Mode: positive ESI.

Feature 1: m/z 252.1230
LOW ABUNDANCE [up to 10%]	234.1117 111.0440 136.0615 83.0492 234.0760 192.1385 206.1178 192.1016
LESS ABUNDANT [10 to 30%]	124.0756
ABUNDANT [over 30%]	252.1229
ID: Ion formula C13H18NO4+; adduct and structure open. (p = 1.00). Observed at 79 s.
Peak formulas, by exact mass: 83.0492 = C5H7O+; 111.0440 = C6H7O2+; 124.0756 = C7H10NO+; 192.1016 = C11H14NO2+; 206.1178 = C12H16NO2+; 234.1117 = C13H16NO3+; 252.1229 = C13H18NO4+ (precursor)

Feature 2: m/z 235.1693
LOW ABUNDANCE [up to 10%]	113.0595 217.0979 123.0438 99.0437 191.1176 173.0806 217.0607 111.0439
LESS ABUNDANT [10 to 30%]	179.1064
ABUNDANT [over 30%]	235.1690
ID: Ion formula C15H23O2+; adduct and structure open. (p = 0.98). Observed at 88 s.
Peak formulas, by exact mass: 99.0437 = C5H7O2+; 111.0439 = C6H7O2+; 113.0595 = C6H9O2+; 123.0438 = C7H7O2+; 179.1064 = C11H15O2+; 235.1690 = C15H23O2+ (precursor)

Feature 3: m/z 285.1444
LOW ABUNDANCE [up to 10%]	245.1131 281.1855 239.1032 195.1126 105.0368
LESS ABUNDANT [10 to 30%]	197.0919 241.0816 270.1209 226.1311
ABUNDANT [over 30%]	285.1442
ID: Likely formula C13H20N2O5 ([M+H]+, ion C13H21N2O5+). (p = 0.89). Observed at 91 s.
Candidates for C13H20N2O5 [M+H]+, with the chance of each: Palythene, CC=CNC1=C(OC)C(=NCC(=O)O)CC(O)(CO)C1 49%; something else 51%
Peak formulas, by exact mass: 195.1126 = C10H15N2O2+; 197.0919 = C9H13N2O3+; 226.1311 = C11H18N2O3+•; 239.1032 = C11H15N2O4+; 241.0816 = C10H13N2O5+; 245.1131 = C10H17N2O5+; 270.1209 = C12H18N2O5+•; 285.1442 = C13H21N2O5+ (precursor)

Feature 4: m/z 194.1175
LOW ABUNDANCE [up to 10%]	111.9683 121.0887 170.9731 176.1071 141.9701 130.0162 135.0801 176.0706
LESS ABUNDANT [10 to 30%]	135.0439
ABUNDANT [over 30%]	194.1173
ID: Likely formula C11H15NO2 ([M+H]+, ion C11H16NO2+). (p = 0.94). Observed at 95 s.
Peak formulas, by exact mass: 121.0887 = C8H11N+•; 135.0439 = C8H7O2+; 135.0801 = C9H11O+; 176.1071 = C11H14NO+; 194.1173 = C11H16NO2+ (precursor)

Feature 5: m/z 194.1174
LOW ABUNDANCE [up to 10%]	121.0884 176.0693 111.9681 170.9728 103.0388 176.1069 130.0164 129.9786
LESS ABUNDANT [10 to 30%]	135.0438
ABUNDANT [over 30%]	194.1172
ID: Likely formula C11H15NO2 ([M+H]+, ion C11H16NO2+). (p = 0.94). Observed at 100 s.
Peak formulas, by exact mass: 121.0884 = C8H11N+•; 135.0438 = C8H7O2+; 176.1069 = C11H14NO+; 194.1172 = C11H16NO2+ (precursor)

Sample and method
Source given for the study: environmental samples
Instrument: Q Exactive
Preparation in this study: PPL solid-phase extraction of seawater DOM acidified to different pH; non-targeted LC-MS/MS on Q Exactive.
Study design: Ocean dissolved organic matter (DOM) from a coastal pier was extracted on PPL sorbent at different sample pH values to optimize extraction. Duplicate extractions at pH 3 to 6 are compared, with blanks included.
Treatment: sample pH 3 before extraction
Setting: coastal pier, seawater
Material: seawater dissolved organic matter
Extract: PPL solid-phase extraction at pH 3
Data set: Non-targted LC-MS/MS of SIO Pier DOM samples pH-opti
